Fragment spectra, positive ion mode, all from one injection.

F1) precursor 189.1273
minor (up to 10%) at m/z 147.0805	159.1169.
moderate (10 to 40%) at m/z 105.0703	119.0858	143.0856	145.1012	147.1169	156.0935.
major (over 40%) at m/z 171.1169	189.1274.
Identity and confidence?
Composition C13H17O+; not identified further. Retention time: 443 s.
Assigned peaks: 105.0703: C8H9+ (C5H8O lost); 119.0858: C9H11+ (C4H6O lost); 143.0856: C11H11+ (C2H6O lost); 145.1012: C11H13+ (C2H4O lost); 147.0805: C10H11O+ (C3H6 lost); 147.1169: C11H15+ (C2H2O lost); 156.0935: C12H12+•; 159.1169: C12H15+ (CH2O lost); 171.1169: C13H15+ (H2O lost); 189.1274: precursor

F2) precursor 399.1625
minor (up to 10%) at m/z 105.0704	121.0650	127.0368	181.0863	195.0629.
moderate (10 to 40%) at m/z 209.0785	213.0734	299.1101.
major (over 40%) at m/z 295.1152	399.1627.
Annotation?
Ion C17H28NaO9+, likely [M+Na]+ of C17H28O9; structure open. Class: Carboxylic acids and derivatives. Retention time: 443 s.
Assigned peaks: 121.0650: C8H9O+; 127.0368: C4H8NaO3+; 195.0629: C8H12NaO4+; 209.0785: C9H14NaO4+; 213.0734: C8H14NaO5+; 295.1152: C13H20NaO6+; 299.1101: C12H20NaO7+; 399.1627: precursor
Possible structures for C17H28O9 [M+Na]+ (probability): COC(=O)CC(C)OC(=O)CC(C)OC(=O)CC(C)OC(=O)CC(C)O (in silico), p=0.15; other, p=0.85

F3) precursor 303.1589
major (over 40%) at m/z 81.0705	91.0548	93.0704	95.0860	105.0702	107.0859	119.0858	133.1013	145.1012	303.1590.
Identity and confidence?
The ion is best explained as C18H23O4+. Retention time: 444 s.
Assigned peaks: 81.0705: C6H9+; 91.0548: C7H7+; 93.0704: C7H9+; 95.0860: C7H11+; 105.0702: C8H9+; 107.0859: C8H11+; 119.0858: C9H11+; 133.1013: C10H13+; 145.1012: C11H13+; 303.1590: precursor

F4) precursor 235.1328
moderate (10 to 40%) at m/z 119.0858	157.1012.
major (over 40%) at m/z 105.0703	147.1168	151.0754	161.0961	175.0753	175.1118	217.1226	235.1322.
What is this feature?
Composition C14H19O3+; not identified further. Retention time: 444 s.
Assigned peaks: 105.0703: C8H9+; 119.0858: C9H11+; 147.1168: C11H15+ (C3H4O3 lost); 151.0754: C9H11O2+ (C5H8O lost); 157.1012: C12H13+ (C2H6O3 lost); 161.0961: C11H13O+ (C3H6O2 lost); 175.0753: C11H11O2+ (C3H8O lost); 175.1118: C12H15O+ (C2H4O2 lost); 217.1226: C14H17O2+ (H2O lost); 235.1322: precursor

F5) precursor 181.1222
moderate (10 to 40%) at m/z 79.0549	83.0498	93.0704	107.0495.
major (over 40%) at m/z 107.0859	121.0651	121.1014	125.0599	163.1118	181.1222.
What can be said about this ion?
Composition C11H17O2+; not identified further. Retention time: 444 s.
Assigned peaks: 79.0549: C6H7+; 83.0498: C5H7O+ (C6H10O lost); 93.0704: C7H9+ (C4H8O2 lost); 107.0495: C7H7O+ (C4H10O lost); 107.0859: C8H11+ (C3H6O2 lost); 121.0651: C8H9O+ (C3H8O lost); 121.1014: C9H13+ (C2H4O2 lost); 125.0599: C7H9O2+ (C4H8 lost); 163.1118: C11H15O+ (H2O lost); 181.1222: precursor

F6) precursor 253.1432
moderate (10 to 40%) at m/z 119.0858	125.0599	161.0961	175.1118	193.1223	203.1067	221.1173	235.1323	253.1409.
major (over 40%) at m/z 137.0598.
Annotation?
Composition C14H21O4+; not identified further. Retention time: 445 s.
Assigned peaks: 119.0858: C9H11+; 125.0599: C7H9O2+; 137.0598: C8H9O2+; 161.0961: C11H13O+ (C3H8O3 lost); 175.1118: C12H15O+ (C2H6O3 lost); 193.1223: C12H17O2+ (C2H4O2 lost); 203.1067: C13H15O2+ (CH6O2 lost); 221.1173: C13H17O3+ (CH4O lost); 235.1323: C14H19O3+ (H2O lost); 253.1409: precursor

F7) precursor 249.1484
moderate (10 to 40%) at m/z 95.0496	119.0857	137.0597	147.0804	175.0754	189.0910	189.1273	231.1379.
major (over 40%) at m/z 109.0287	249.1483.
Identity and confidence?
Ion C15H21O3+, likely [M+H]+ of C15H20O3; structure open. Retention time: 448 s.
Assigned peaks: 95.0496: C6H7O+; 109.0287: C6H5O2+; 119.0857: C9H11+; 137.0597: C8H9O2+; 147.0804: C10H11O+; 175.0754: C11H11O2+ (C4H10O lost); 189.0910: C12H13O2+ (C3H8O lost); 189.1273: C13H17O+ (C2H4O2 lost); 231.1379: C15H19O2+ (H2O lost); 249.1483: precursor

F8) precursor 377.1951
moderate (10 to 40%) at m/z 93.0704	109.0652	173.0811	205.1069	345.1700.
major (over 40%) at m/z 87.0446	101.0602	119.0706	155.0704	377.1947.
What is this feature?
Tentative composition C21H29O6+. Retention time: 448 s.
Assigned peaks: 87.0446: C4H7O2+; 93.0704: C7H9+; 101.0602: C5H9O2+; 109.0652: C7H9O+; 119.0706: C5H11O3+; 155.0704: C8H11O3+; 173.0811: C8H13O4+; 205.1069: C9H17O5+; 345.1700: C20H25O5+ (CH4O lost); 377.1947: precursor

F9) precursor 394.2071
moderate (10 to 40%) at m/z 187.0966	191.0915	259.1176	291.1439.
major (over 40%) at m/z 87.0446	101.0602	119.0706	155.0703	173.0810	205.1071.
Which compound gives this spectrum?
Ion C17H32NO9+, likely [M+NH4]+ of C17H28O9; structure open. Class: Carboxylic acids and derivatives. Retention time: 451 s.
Assigned peaks: 87.0446: C4H7O2+; 101.0602: C5H9O2+; 119.0706: C5H11O3+; 155.0703: C8H11O3+; 173.0810: C8H13O4+; 187.0966: C9H15O4+; 191.0915: C8H15O5+; 205.1071: C9H17O5+; 259.1176: C12H19O6+; 291.1439: C13H23O7+

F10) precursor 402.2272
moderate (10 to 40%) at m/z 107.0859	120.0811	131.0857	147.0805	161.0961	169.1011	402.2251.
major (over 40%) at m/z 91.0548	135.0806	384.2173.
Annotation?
Composition C23H32NO5+; not identified further. Retention time: 452 s.
Assigned peaks: 91.0548: C7H7+; 107.0859: C8H11+; 120.0811: C8H10N+; 131.0857: C10H11+; 135.0806: C9H11O+; 147.0805: C10H11O+; 161.0961: C11H13O+; 169.1011: C13H13+; 384.2173: C23H30NO4+ (H2O lost); 402.2251: precursor

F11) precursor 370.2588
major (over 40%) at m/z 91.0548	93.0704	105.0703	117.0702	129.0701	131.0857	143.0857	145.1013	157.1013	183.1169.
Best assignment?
Ion C20H36NO5+, likely [M+NH4]+ of C20H32O5; structure open. Retention time: 452 s.
Assigned peaks: 91.0548: C7H7+; 93.0704: C7H9+; 105.0703: C8H9+; 117.0702: C9H9+; 129.0701: C10H9+; 131.0857: C10H11+; 143.0857: C11H11+; 145.1013: C11H13+; 157.1013: C12H13+; 183.1169: C14H15+

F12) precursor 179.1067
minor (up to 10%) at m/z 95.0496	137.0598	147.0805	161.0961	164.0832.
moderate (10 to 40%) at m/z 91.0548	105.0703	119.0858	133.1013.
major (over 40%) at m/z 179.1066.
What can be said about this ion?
Ion C11H15O2+, likely [M+H]+ of C11H14O2; structure open. Retention time: 453 s.
Assigned peaks: 91.0548: C7H7+ (C4H8O2 lost); 95.0496: C6H7O+ (C5H8O lost); 105.0703: C8H9+ (C3H6O2 lost); 119.0858: C9H11+ (C2H4O2 lost); 133.1013: C10H13+ (CH2O2 lost); 137.0598: C8H9O2+ (C3H6 lost); 147.0805: C10H11O+ (CH4O lost); 161.0961: C11H13O+ (H2O lost); 164.0832: C10H12O2+•; 179.1066: precursor
Possible structures (probability): Loliolide, CC1(C)CC(O)CC2(C)OC(=O)C=C12 as [M+H-H2O]+, p=0.19; 4a,7-dimethyl-6,8a-dihydro-5H-chromen-2-one, CC1=CC2OC(=O)C=CC2(C)CC1 as [M+H]+, p=0.04; other, p=0.77

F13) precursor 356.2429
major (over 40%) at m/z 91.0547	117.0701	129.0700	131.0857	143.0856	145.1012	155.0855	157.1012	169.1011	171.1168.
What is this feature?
Composition C19H34NO5+; not identified further. Retention time: 455 s.
Assigned peaks: 91.0547: C7H7+; 117.0701: C9H9+; 129.0700: C10H9+; 131.0857: C10H11+; 143.0856: C11H11+; 145.1012: C11H13+; 155.0855: C12H11+; 157.1012: C12H13+; 169.1011: C13H13+; 171.1168: C13H15+

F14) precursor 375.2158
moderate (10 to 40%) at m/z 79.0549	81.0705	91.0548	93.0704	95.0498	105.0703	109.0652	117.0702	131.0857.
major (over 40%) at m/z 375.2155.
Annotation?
Composition C22H31O5+; not identified further. Retention time: 456 s.
Assigned peaks: 79.0549: C6H7+; 81.0705: C6H9+; 91.0548: C7H7+; 93.0704: C7H9+; 95.0498: C6H7O+; 105.0703: C8H9+; 109.0652: C7H9O+; 117.0702: C9H9+; 131.0857: C10H11+; 375.2155: precursor

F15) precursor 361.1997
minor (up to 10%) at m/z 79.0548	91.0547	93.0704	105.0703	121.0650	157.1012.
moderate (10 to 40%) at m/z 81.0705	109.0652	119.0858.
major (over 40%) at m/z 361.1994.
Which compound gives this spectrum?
Composition C21H29O5+; not identified further. Retention time: 457 s.
Assigned peaks: 79.0548: C6H7+; 81.0705: C6H9+; 91.0547: C7H7+; 93.0704: C7H9+; 105.0703: C8H9+; 109.0652: C7H9O+; 119.0858: C9H11+; 121.0650: C8H9O+; 157.1012: C12H13+; 361.1994: precursor

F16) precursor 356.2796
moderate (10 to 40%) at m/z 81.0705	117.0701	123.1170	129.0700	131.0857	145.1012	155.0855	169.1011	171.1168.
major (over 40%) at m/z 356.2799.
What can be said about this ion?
Tentative composition C20H38NO4+. Retention time: 458 s.
Assigned peaks: 81.0705: C6H9+; 117.0701: C9H9+; 123.1170: C9H15+; 129.0700: C10H9+; 131.0857: C10H11+; 145.1012: C11H13+; 155.0855: C12H11+; 169.1011: C13H13+; 171.1168: C13H15+; 356.2799: precursor

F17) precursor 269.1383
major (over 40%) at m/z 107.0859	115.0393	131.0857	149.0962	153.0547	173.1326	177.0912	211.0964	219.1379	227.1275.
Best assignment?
Composition C14H21O5+; not identified further. Retention time: 458 s.
Assigned peaks: 107.0859: C8H11+; 115.0393: C5H7O3+; 131.0857: C10H11+; 149.0962: C10H13O+; 153.0547: C8H9O3+; 173.1326: C13H17+ (CH4O5 lost); 177.0912: C11H13O2+ (C3H8O3 lost); 211.0964: C11H15O4+ (C3H6O lost); 227.1275: C12H19O4+ (C2H2O lost)

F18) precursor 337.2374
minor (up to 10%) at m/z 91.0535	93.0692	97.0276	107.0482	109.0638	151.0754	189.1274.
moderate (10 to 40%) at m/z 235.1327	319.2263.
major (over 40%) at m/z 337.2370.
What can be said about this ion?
Composition C20H33O4+; not identified further. Retention time: 459 s.
Assigned peaks: 91.0535: C7H7+; 93.0692: C7H9+; 97.0276: C5H5O2+; 151.0754: C9H11O2+; 189.1274: C13H17O+; 235.1327: C14H19O3+; 319.2263: C20H31O3+ (H2O lost); 337.2370: precursor

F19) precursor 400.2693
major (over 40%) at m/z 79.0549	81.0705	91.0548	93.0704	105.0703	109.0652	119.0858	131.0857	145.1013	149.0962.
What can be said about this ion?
Composition C21H38NO6+; not identified further. Retention time: 461 s.
Assigned peaks: 79.0549: C6H7+; 81.0705: C6H9+; 91.0548: C7H7+; 93.0704: C7H9+; 105.0703: C8H9+; 109.0652: C7H9O+; 119.0858: C9H11+; 131.0857: C10H11+; 145.1013: C11H13+; 149.0962: C10H13O+

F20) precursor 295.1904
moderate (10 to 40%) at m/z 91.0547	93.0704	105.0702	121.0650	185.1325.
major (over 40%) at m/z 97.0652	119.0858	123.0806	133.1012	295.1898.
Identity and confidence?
Ion C17H27O4+, likely [M+H]+ of C17H26O4; structure open. Retention time: 463 s.
Assigned peaks: 91.0547: C7H7+; 93.0704: C7H9+; 97.0652: C6H9O+; 105.0702: C8H9+; 119.0858: C9H11+; 121.0650: C8H9O+; 123.0806: C8H11O+; 133.1012: C10H13+; 185.1325: C14H17+; 295.1898: precursor

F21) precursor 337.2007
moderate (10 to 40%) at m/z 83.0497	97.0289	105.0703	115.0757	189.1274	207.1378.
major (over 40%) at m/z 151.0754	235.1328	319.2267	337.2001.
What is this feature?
Composition C19H29O5+; not identified further. Retention time: 466 s.
Assigned peaks: 83.0497: C5H7O+; 97.0289: C5H5O2+; 105.0703: C8H9+; 115.0757: C6H11O2+; 151.0754: C9H11O2+; 189.1274: C13H17O+; 207.1378: C13H19O2+; 235.1328: C14H19O3+; 337.2001: precursor

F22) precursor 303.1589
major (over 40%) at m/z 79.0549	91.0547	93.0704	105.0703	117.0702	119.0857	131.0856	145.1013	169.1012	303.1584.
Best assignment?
Composition C18H23O4+; not identified further. Retention time: 468 s.
Assigned peaks: 79.0549: C6H7+; 91.0547: C7H7+; 93.0704: C7H9+; 105.0703: C8H9+; 117.0702: C9H9+; 119.0857: C9H11+; 131.0856: C10H11+; 145.1013: C11H13+; 169.1012: C13H13+; 303.1584: precursor

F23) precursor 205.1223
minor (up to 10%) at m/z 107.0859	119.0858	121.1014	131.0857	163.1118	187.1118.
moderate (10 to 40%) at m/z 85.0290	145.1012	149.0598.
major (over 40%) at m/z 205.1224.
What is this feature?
Composition C13H17O2+; not identified further. Retention time: 468 s.
Assigned peaks: 85.0290: C4H5O2+; 107.0859: C8H11+ (C5H6O2 lost); 119.0858: C9H11+ (C4H6O2 lost); 121.1014: C9H13+ (C4H4O2 lost); 131.0857: C10H11+ (C3H6O2 lost); 145.1012: C11H13+ (C2H4O2 lost); 149.0598: C9H9O2+ (C4H8 lost); 163.1118: C11H15O+ (C2H2O lost); 187.1118: C13H15O+ (H2O lost); 205.1224: precursor

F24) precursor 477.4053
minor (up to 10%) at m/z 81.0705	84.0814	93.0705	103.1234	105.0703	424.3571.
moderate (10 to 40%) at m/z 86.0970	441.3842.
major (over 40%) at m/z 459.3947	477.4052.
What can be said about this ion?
Ion C29H53N2O3+, likely [M+H]+ of C29H52N2O3; structure open. Class: Steroids and steroid derivatives. Retention time: 469 s.
Assigned peaks: 81.0705: C6H9+; 84.0814: C5H10N+; 86.0970: C5H12N+; 93.0705: C7H9+; 103.1234: C5H15N2+; 105.0703: C8H9+; 424.3571: C29H46NO+ (2 H2O + NH3 lost); 441.3842: C29H49N2O+ (2 H2O lost); 459.3947: C29H51N2O2+ (H2O lost); 477.4052: precursor
Possible structures for C29H52N2O3 [M+H]+ (probability): CC(CCC(=O)NCCCCCN)C1CCC2C3CC(O)C4CC(O)CCC4(C)C3CCC12C (in silico), p=0.19; other, p=0.81

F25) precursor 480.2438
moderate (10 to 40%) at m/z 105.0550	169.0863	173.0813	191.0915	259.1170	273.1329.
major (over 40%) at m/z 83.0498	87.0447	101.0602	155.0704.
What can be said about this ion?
Ion C21H38NO11+, likely [M+NH4]+ of C21H34O11; structure open. Class: Carboxylic acids and derivatives. Retention time: 469 s.
Assigned peaks: 83.0498: C5H7O+; 87.0447: C4H7O2+; 101.0602: C5H9O2+; 105.0550: C4H9O3+; 155.0704: C8H11O3+; 169.0863: C9H13O3+; 173.0813: C8H13O4+; 191.0915: C8H15O5+; 273.1329: C13H21O6+

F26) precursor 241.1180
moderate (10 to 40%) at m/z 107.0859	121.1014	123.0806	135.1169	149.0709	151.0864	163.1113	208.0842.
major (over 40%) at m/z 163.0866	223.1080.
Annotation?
Ion C11H17N2O4+, likely [M+H]+ of C11H16N2O4; structure open. Retention time: 474 s.
Assigned peaks: 107.0859: C8H11+; 121.1014: C9H13+; 123.0806: C8H11O+; 135.1169: C10H15+; 149.0709: C8H9N2O+ (C3H8O3 lost); 151.0864: C8H11N2O+ (C3H6O3 lost); 163.0866: C9H11N2O+ (C2H6O3 lost); 208.0842: C10H12N2O3+•; 223.1080: C11H15N2O3+ (H2O lost)

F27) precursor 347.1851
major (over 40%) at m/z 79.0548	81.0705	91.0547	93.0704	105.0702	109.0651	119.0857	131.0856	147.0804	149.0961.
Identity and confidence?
Composition C20H27O5+; not identified further. Retention time: 474 s.
Assigned peaks: 79.0548: C6H7+; 81.0705: C6H9+; 91.0547: C7H7+; 93.0704: C7H9+; 105.0702: C8H9+; 109.0651: C7H9O+; 119.0857: C9H11+; 131.0856: C10H11+; 147.0804: C10H11O+; 149.0961: C10H13O+

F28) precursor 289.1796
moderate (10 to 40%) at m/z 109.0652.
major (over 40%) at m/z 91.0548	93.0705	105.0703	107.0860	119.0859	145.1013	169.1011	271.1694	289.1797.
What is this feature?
Composition C18H25O3+; not identified further. Retention time: 475 s.
Assigned peaks: 91.0548: C7H7+; 93.0705: C7H9+; 105.0703: C8H9+; 107.0860: C8H11+; 109.0652: C7H9O+; 119.0859: C9H11+; 145.1013: C11H13+; 169.1011: C13H13+; 271.1694: C18H23O2+ (H2O lost); 289.1797: precursor

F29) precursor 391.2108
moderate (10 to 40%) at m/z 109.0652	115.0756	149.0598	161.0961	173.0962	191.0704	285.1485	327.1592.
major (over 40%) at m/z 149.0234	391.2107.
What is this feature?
Composition C22H31O6+; not identified further. Retention time: 478 s.
Assigned peaks: 109.0652: C7H9O+; 115.0756: C6H11O2+; 149.0234: C8H5O3+; 149.0598: C9H9O2+; 161.0961: C11H13O+; 173.0962: C12H13O+; 191.0704: C11H11O3+; 285.1485: C18H21O3+; 327.1592: C20H23O4+ (C2H8O2 lost); 391.2107: precursor

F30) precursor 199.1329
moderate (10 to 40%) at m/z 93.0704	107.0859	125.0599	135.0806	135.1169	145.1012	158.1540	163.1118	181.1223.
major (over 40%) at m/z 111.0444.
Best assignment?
Ion C11H19O3+, likely [M+H]+ of C11H18O3; structure open. Retention time: 479 s.
Assigned peaks: 93.0704: C7H9+; 107.0859: C8H11+ (C3H8O3 lost); 111.0444: C6H7O2+ (C5H12O lost); 125.0599: C7H9O2+ (C4H10O lost); 135.0806: C9H11O+ (C2H8O2 lost); 135.1169: C10H15+ (CH2O2 + H2O lost); 145.1012: C11H13+ (3 H2O lost); 163.1118: C11H15O+ (2 H2O lost); 181.1223: C11H17O2+ (H2O lost)

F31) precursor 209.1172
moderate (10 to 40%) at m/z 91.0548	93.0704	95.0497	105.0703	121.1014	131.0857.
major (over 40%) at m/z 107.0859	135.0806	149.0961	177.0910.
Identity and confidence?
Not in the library, but it fragments like Methyl jasmonate (CCC=CCC1C(=O)CCC1CC(=O)OC) offset by -16.0313 = -CH4. Likely C12H16O3, observed as [M+H]+. The scaffold is a hypothesis. Retention time: 481 s.
Assigned peaks: 91.0548: C7H7+; 93.0704: C7H9+; 95.0497: C6H7O+; 105.0703: C8H9+; 107.0859: C8H11+; 121.1014: C9H13+ (C3H4O3 lost); 131.0857: C10H11+ (C2H6O3 lost); 135.0806: C9H11O+ (C3H6O2 lost); 149.0961: C10H13O+ (C2H4O2 lost); 177.0910: C11H13O2+ (CH4O lost)

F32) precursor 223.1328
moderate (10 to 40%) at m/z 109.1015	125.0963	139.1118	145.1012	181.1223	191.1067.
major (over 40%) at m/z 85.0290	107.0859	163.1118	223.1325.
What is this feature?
Composition C13H19O3+; not identified further. Retention time: 482 s.
Assigned peaks: 85.0290: C4H5O2+; 107.0859: C8H11+; 109.1015: C8H13+; 125.0963: C8H13O+ (C5H6O2 lost); 139.1118: C9H15O+ (C4H4O2 lost); 145.1012: C11H13+ (C2H6O3 lost); 163.1118: C11H15O+ (C2H4O2 lost); 181.1223: C11H17O2+ (C2H2O lost); 191.1067: C12H15O2+ (CH4O lost); 223.1325: precursor

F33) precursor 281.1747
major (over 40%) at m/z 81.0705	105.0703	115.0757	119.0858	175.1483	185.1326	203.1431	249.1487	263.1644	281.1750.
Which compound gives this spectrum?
Composition C16H25O4+; not identified further. Retention time: 483 s.
Assigned peaks: 81.0705: C6H9+; 105.0703: C8H9+; 115.0757: C6H11O2+; 119.0858: C9H11+; 175.1483: C13H19+; 185.1326: C14H17+ (C2H8O4 lost); 203.1431: C14H19O+ (C2H6O3 lost); 249.1487: C15H21O3+ (CH4O lost); 263.1644: C16H23O3+ (H2O lost); 281.1750: precursor

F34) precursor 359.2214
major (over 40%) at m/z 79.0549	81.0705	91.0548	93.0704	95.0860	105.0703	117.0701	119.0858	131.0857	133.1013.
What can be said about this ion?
Ion C22H31O4+, likely [M+H]+ of C22H30O4; structure open. Retention time: 484 s.
Assigned peaks: 79.0549: C6H7+; 81.0705: C6H9+; 91.0548: C7H7+; 93.0704: C7H9+; 95.0860: C7H11+; 105.0703: C8H9+; 117.0701: C9H9+; 119.0858: C9H11+; 131.0857: C10H11+; 133.1013: C10H13+
Possible structures for C22H30O4 [M+H]+ (probability): Canrenoic acid, CC12CCC(=O)C=C1C=CC1C2CCC2(C)C1CCC2(O)CCC(=O)O, p=0.24; 13-epi-13-J4-NeuroP, CCC1C(=O)C=CC1C=CC(O)CC=CCC=CCC=CCCC(=O)O, p=0.04; other, p=0.72

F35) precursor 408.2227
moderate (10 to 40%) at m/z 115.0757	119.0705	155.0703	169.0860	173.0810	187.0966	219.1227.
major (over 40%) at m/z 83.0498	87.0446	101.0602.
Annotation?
Ion C18H34NO9+, likely [M+NH4]+ of C18H30O9; structure open. Class: Carboxylic acids and derivatives. Retention time: 486 s.
Assigned peaks: 83.0498: C5H7O+; 87.0446: C4H7O2+; 101.0602: C5H9O2+; 115.0757: C6H11O2+; 119.0705: C5H11O3+; 155.0703: C8H11O3+; 169.0860: C9H13O3+; 173.0810: C8H13O4+; 187.0966: C9H15O4+; 219.1227: C10H19O5+

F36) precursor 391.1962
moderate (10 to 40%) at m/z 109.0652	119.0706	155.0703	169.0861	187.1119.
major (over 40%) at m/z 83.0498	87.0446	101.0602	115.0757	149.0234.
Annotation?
Tentative composition C18H31O9+. Retention time: 487 s.
Assigned peaks: 83.0498: C5H7O+; 87.0446: C4H7O2+; 101.0602: C5H9O2+; 109.0652: C7H9O+; 115.0757: C6H11O2+; 119.0706: C5H11O3+; 149.0234: C8H5O3+; 155.0703: C8H11O3+; 169.0861: C9H13O3+; 187.1119: C13H15O+

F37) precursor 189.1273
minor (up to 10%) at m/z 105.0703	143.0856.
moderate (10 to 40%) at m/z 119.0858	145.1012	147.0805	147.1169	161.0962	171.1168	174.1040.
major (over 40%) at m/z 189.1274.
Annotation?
Composition C13H17O+; not identified further. Retention time: 487 s.
Assigned peaks: 105.0703: C8H9+ (C5H8O lost); 119.0858: C9H11+ (C4H6O lost); 143.0856: C11H11+ (C2H6O lost); 145.1012: C11H13+ (C2H4O lost); 147.0805: C10H11O+ (C3H6 lost); 147.1169: C11H15+ (C2H2O lost); 161.0962: C11H13O+ (C2H4 lost); 171.1168: C13H15+ (H2O lost); 174.1040: C12H14O+•; 189.1274: precursor

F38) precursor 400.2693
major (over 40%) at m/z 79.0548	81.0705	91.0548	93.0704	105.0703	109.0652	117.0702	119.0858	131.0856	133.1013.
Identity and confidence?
Composition C21H38NO6+; not identified further. Retention time: 490 s.
Assigned peaks: 79.0548: C6H7+; 81.0705: C6H9+; 91.0548: C7H7+; 93.0704: C7H9+; 105.0703: C8H9+; 109.0652: C7H9O+; 117.0702: C9H9+; 119.0858: C9H11+; 131.0856: C10H11+; 133.1013: C10H13+

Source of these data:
Source given for the study: environmental samples
Mass spectrometer: Q Exactive
Extract: PPL solid-phase extraction
Material: seawater dissolved organic matter
Method: positive mode
Title: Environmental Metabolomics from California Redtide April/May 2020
